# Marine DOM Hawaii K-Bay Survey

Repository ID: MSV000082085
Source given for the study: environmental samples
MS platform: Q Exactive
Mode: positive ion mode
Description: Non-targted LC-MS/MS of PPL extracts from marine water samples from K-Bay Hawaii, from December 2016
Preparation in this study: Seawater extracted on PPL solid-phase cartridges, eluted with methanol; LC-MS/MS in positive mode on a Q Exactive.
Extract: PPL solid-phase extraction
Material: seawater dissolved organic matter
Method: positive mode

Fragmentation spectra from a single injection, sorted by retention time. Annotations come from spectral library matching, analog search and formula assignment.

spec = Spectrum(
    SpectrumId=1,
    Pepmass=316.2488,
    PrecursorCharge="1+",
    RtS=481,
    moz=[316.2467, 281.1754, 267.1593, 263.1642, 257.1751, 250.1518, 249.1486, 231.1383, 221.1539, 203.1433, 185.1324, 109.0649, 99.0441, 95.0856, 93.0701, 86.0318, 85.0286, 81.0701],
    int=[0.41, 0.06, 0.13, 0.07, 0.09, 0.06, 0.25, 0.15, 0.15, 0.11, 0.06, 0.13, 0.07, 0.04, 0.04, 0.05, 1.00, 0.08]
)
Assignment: acylcarnitine; CAR 10:0; C17H33NO4; [M+H]+.
Annotated peaks: 81.0701 C6H9+; 85.0286 C4H5O2+; 93.0701 C7H9+; 95.0856 C7H11+; 99.0441 C5H7O2+; 109.0649 C7H9O+; 185.1324 C14H17+ loss of C3H17NO4; 203.1433 C14H19O+ loss of C3H15NO3; 221.1539 C14H21O2+ loss of C3H13NO2; 257.1751 C14H25O4+ loss of C3H9N; 316.2467 precursor

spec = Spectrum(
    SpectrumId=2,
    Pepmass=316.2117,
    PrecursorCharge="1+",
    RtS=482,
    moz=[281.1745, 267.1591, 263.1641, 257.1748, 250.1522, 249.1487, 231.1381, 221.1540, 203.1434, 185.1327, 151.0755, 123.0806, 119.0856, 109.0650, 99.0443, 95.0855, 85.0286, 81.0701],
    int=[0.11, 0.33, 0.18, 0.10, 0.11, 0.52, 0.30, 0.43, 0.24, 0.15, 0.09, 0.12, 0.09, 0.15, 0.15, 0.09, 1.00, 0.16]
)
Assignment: Ion formula C16H30NO5+; adduct and structure open.
Annotated peaks: 81.0701 C6H9+; 85.0286 C4H5O2+; 95.0855 C7H11+; 99.0443 C5H7O2+; 109.0650 C7H9O+; 119.0856 C9H11+ loss of C7H19NO5; 123.0806 C8H11O+ loss of C8H19NO4; 151.0755 C9H11O2+ loss of C7H19NO3; 185.1327 C14H17+ loss of C2H13NO5; 203.1434 C14H19O+ loss of C2H11NO4; 221.1540 C14H21O2+ loss of C2H9NO3; 231.1381 C15H19O2+ loss of CH11NO3; 249.1487 C15H21O3+ loss of CH9NO2; 257.1748 C14H25O4+ loss of C2H5NO; 263.1641 C16H23O3+ loss of 2 H2O + NH3; 267.1591 C15H23O4+ loss of CH7NO; 281.1745 C16H25O4+ loss of H2O + NH3

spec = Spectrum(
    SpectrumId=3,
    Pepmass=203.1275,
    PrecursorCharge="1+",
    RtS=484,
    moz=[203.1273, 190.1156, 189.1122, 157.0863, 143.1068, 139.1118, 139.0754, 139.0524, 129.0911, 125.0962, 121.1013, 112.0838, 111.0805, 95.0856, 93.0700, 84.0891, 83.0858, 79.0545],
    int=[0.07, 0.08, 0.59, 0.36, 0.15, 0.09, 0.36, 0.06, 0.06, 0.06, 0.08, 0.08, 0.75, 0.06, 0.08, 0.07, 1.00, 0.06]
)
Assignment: Ion C10H19O4+, likely [M+H]+ of C10H18O4; structure open.
Annotated peaks: 79.0545 C6H7+ loss of C4H12O4; 83.0858 C6H11+ loss of C4H8O4; 93.0700 C7H9+ loss of C3H10O4; 95.0856 C7H11+ loss of C3H8O4; 111.0805 C7H11O+ loss of C3H8O3; 121.1013 C9H13+ loss of CH6O4; 125.0962 C8H13O+ loss of C2H6O3; 129.0911 C7H13O2+ loss of C3H6O2; 139.0754 C8H11O2+ loss of C2H8O2; 139.1118 C9H15O+ loss of CH2O2 + H2O; 143.1068 C8H15O2+ loss of C2H4O2; 157.0863 C8H13O3+ loss of C2H6O; 189.1122 C9H17O4+ loss of CH2; 203.1273 precursor
Chance of each structure for C10H18O4 [M+H]+: 8-ethoxy-8-oxooctanoic acid, CCOC(=O)CCCCCCC(=O)O (0.18); Dimethyl suberate, COC(=O)CCCCCCC(=O)OC (0.13); Sebacic acid, O=C(O)CCCCCCCCC(=O)O (0.09); COC(=O)CCCCCCCC(=O)O (0.08); none of these (0.52)

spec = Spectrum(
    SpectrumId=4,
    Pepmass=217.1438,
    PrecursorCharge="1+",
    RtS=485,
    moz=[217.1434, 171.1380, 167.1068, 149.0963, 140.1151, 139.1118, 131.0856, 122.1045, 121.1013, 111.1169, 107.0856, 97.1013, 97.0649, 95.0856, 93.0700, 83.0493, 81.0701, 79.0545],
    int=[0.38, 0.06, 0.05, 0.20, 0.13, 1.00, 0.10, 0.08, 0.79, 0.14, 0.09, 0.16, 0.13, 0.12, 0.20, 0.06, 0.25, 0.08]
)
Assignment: Putatively 10-Methoxy-10-oxodecanoic acid (C11H20O4, [M+H]+): C(CCCCCCCC(=O)OC)C(=O)O Lipid shorthand: FA 10:1;O2 methyl ester.
Annotated peaks: 79.0545 C6H7+ loss of C5H14O4; 81.0701 C6H9+ loss of C5H12O4; 83.0493 C5H7O+ loss of C6H14O3; 93.0700 C7H9+ loss of C4H12O4; 95.0856 C7H11+ loss of C4H10O4; 97.0649 C6H9O+ loss of C5H12O3; 97.1013 C7H13+ loss of C4H8O4; 107.0856 C8H11+ loss of C3H10O4; 111.1169 C8H15+ loss of C3H6O4; 121.1013 C9H13+ loss of C2H8O4; 131.0856 C10H11+ loss of CH10O4; 139.1118 C9H15O+ loss of C2H6O3; 149.0963 C10H13O+ loss of CH8O3; 167.1068 C10H15O2+ loss of CH6O2; 171.1380 C10H19O2+ loss of CH2O2; 217.1434 precursor

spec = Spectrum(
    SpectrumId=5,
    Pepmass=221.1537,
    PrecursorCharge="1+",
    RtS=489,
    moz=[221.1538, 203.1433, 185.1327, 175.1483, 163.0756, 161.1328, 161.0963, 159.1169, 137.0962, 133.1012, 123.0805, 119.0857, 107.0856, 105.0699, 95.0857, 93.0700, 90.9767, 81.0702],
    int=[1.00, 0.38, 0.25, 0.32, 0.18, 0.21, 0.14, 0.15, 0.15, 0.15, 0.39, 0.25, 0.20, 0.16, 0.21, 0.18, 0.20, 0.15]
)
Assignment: Ion formula C14H21O2+; adduct and structure open.
Annotated peaks: 81.0702 C6H9+ loss of C8H12O2; 93.0700 C7H9+ loss of C7H12O2; 95.0857 C7H11+ loss of C7H10O2; 105.0699 C8H9+ loss of C6H12O2; 107.0856 C8H11+ loss of C6H10O2; 119.0857 C9H11+ loss of C5H10O2; 123.0805 C8H11O+ loss of C6H10O; 133.1012 C10H13+ loss of C4H8O2; 137.0962 C9H13O+ loss of C5H8O; 159.1169 C12H15+ loss of C2H6O2; 161.0963 C11H13O+ loss of C3H8O; 161.1328 C12H17+ loss of C2H4O2; 163.0756 C10H11O2+ loss of C4H10; 175.1483 C13H19+ loss of CH2O2; 185.1327 C14H17+ loss of 2 H2O; 203.1433 C14H19O+ loss of H2O; 221.1538 precursor

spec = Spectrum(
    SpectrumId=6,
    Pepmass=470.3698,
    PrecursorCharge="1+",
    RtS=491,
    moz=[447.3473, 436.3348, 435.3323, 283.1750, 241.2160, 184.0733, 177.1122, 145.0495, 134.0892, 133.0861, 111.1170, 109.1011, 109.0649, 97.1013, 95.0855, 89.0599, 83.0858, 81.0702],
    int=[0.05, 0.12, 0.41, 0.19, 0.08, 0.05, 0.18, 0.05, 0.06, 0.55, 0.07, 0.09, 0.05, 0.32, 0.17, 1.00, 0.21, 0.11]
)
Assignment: Ion C23H52NO8+, likely [M+NH4]+ of C23H48O8; structure open.
Annotated peaks: 81.0702 C6H9+; 83.0858 C6H11+; 89.0599 C4H9O2+; 95.0855 C7H11+; 97.1013 C7H13+; 109.0649 C7H9O+; 109.1011 C8H13+; 111.1170 C8H15+; 133.0861 C6H13O3+; 145.0495 C6H9O4+; 177.1122 C8H17O4+; 241.2160 C15H29O2+; 283.1750 C12H27O7+ loss of C11H25NO; 435.3323 C23H47O7+ loss of H2O + NH3
Chance of each structure for C23H48O8 [M+NH4]+: CCCCCCCCCC(O)COCCOCCOCCOCCOCCOCCO (0.26); OCCCCCCCCCCCOCCOCCOCCOCCOCCOCCO (in silico) (0.09); none of these (0.65)

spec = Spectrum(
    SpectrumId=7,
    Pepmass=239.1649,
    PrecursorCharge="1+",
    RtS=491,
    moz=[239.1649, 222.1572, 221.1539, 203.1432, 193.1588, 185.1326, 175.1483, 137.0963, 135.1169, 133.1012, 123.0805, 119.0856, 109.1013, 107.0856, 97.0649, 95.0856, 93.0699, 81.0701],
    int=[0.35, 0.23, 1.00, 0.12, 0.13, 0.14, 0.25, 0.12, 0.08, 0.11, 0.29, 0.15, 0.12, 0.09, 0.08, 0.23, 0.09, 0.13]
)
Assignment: Ion formula C14H23O3+; adduct and structure open.
Annotated peaks: 81.0701 C6H9+ loss of C8H14O3; 93.0699 C7H9+ loss of C7H14O3; 95.0856 C7H11+ loss of C7H12O3; 97.0649 C6H9O+ loss of C8H14O2; 107.0856 C8H11+ loss of C6H12O3; 109.1013 C8H13+ loss of C6H10O3; 119.0856 C9H11+ loss of C5H12O3; 123.0805 C8H11O+ loss of C6H12O2; 133.1012 C10H13+ loss of C4H10O3; 135.1169 C10H15+ loss of C4H8O3; 137.0963 C9H13O+ loss of C5H10O2; 175.1483 C13H19+ loss of CH2O2 + H2O; 185.1326 C14H17+ loss of 3 H2O; 193.1588 C13H21O+ loss of CH2O2; 203.1432 C14H19O+ loss of 2 H2O; 221.1539 C14H21O2+ loss of H2O; 239.1649 precursor

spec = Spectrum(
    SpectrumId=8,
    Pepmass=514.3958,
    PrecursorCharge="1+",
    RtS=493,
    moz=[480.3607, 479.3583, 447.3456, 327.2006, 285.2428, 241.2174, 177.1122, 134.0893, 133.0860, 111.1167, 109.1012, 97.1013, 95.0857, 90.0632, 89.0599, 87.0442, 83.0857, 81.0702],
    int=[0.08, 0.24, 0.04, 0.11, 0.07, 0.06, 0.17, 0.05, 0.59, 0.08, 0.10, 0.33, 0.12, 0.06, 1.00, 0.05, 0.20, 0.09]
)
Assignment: Ion C25H56NO9+, likely [M+NH4]+ of C25H52O9; structure open.
Annotated peaks: 81.0702 C6H9+; 83.0857 C6H11+; 87.0442 C4H7O2+; 89.0599 C4H9O2+; 95.0857 C7H11+; 97.1013 C7H13+; 109.1012 C8H13+; 111.1167 C8H15+; 133.0860 C6H13O3+; 177.1122 C8H17O4+; 241.2174 C15H29O2+; 327.2006 C14H31O8+ loss of C11H25NO; 479.3583 C25H51O8+ loss of H2O + NH3
Chance of each structure for C25H52O9 [M+NH4]+: CCCCCCCCCC(O)COCCOCCOCCOCCOCCOCCOCCO (0.19); OCCCCCCCCCCCOCCOCCOCCOCCOCCOCCOCCO (in silico) (0.15); none of these (0.66)

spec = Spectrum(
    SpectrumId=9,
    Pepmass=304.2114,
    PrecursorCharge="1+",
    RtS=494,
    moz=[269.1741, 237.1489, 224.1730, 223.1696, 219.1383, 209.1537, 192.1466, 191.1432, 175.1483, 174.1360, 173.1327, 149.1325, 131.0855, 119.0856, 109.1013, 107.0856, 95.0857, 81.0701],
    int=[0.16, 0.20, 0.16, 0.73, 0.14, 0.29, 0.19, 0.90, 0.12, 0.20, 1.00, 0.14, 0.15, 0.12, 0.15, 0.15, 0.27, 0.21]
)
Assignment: Ion C15H30NO5+, likely [M+NH4]+ of C15H26O5; structure open.
Annotated peaks: 81.0701 C6H9+; 95.0857 C7H11+; 107.0856 C8H11+ loss of C7H19NO5; 109.1013 C8H13+ loss of C7H17NO5; 119.0856 C9H11+ loss of C6H19NO5; 131.0855 C10H11+ loss of C5H19NO5; 149.1325 C11H17+ loss of C4H13NO5; 173.1327 C13H17+ loss of C2H13NO5; 175.1483 C13H19+ loss of C2H11NO5; 191.1432 C13H19O+ loss of C2H11NO4; 209.1537 C13H21O2+ loss of C2H9NO3; 219.1383 C14H19O2+ loss of CH11NO3; 223.1696 C14H23O2+ loss of CH7NO3; 237.1489 C14H21O3+ loss of CH9NO2; 269.1741 C15H25O4+ loss of H2O + NH3

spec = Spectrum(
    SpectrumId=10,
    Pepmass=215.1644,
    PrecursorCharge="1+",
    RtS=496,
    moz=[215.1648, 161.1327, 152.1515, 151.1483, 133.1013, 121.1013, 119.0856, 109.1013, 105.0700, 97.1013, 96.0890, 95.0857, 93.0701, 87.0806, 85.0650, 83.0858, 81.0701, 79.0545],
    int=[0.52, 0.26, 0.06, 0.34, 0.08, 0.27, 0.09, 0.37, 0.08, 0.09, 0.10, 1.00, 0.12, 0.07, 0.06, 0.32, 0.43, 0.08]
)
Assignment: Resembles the [M+H-H2O]+ spectrum of Brassylic acid (O=C(O)CCCCCCCCCCCC(=O)O, m/z 227.1642); the precursor differs by -C. That gives C12H23O3+. The link is tentative.
Annotated peaks: 79.0545 C6H7+ loss of C6H16O3; 81.0701 C6H9+ loss of C6H14O3; 83.0858 C6H11+ loss of C6H12O3; 85.0650 C5H9O+ loss of C7H14O2; 87.0806 C5H11O+ loss of C7H12O2; 93.0701 C7H9+ loss of C5H14O3; 95.0857 C7H11+ loss of C5H12O3; 97.1013 C7H13+ loss of C5H10O3; 105.0700 C8H9+ loss of C4H14O3; 109.1013 C8H13+ loss of C4H10O3; 119.0856 C9H11+ loss of C3H12O3; 121.1013 C9H13+ loss of C3H10O3; 133.1013 C10H13+ loss of C2H10O3; 151.1483 C11H19+ loss of CH2O2 + H2O; 161.1327 C12H17+ loss of 3 H2O; 215.1648 precursor

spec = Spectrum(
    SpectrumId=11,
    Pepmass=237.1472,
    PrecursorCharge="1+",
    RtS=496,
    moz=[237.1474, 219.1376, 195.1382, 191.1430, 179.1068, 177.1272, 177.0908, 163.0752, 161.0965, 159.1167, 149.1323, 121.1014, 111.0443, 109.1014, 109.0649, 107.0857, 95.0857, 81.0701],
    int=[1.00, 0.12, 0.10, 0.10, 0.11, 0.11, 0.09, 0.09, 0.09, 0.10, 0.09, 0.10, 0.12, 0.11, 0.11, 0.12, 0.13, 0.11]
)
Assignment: Ion formula C12H22NaO3+; adduct and structure open. This ion alone may not settle the call.
Annotated peaks: 81.0701 C6H9+ loss of C6H13NaO3; 95.0857 C7H11+ loss of C5H11NaO3; 107.0857 C8H11+ loss of C4H11NaO3; 109.0649 C7H9O+ loss of C5H13NaO2; 109.1014 C8H13+ loss of C4H9NaO3; 111.0443 C6H7O2+ loss of C6H15NaO; 121.1014 C9H13+ loss of C3H9NaO3; 149.1323 C11H17+ loss of CH5NaO3; 159.1167 C12H15+ loss of H7NaO3; 177.1272 C12H17O+ loss of H5NaO2; 195.1382 C12H19O2+ loss of H3NaO; 237.1474 precursor

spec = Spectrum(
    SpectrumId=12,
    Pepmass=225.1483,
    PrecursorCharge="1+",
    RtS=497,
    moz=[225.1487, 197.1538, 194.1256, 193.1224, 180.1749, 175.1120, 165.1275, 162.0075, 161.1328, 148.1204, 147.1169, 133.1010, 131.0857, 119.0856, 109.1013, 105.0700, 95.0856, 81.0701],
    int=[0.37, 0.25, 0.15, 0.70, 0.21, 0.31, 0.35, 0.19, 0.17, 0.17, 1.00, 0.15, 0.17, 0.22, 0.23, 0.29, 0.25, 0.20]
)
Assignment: Ion formula C13H21O3+; adduct and structure open.
Annotated peaks: 81.0701 C6H9+ loss of C7H12O3; 95.0856 C7H11+ loss of C6H10O3; 105.0700 C8H9+ loss of C5H12O3; 109.1013 C8H13+ loss of C5H8O3; 119.0856 C9H11+ loss of C4H10O3; 131.0857 C10H11+ loss of C3H10O3; 133.1010 C10H13+ loss of C3H8O3; 147.1169 C11H15+ loss of C2H6O3; 161.1328 C12H17+ loss of CH2O2 + H2O; 165.1275 C11H17O+ loss of C2H4O2; 175.1120 C12H15O+ loss of CH6O2; 193.1224 C12H17O2+ loss of CH4O; 197.1538 C12H21O2+ loss of CO; 225.1487 precursor
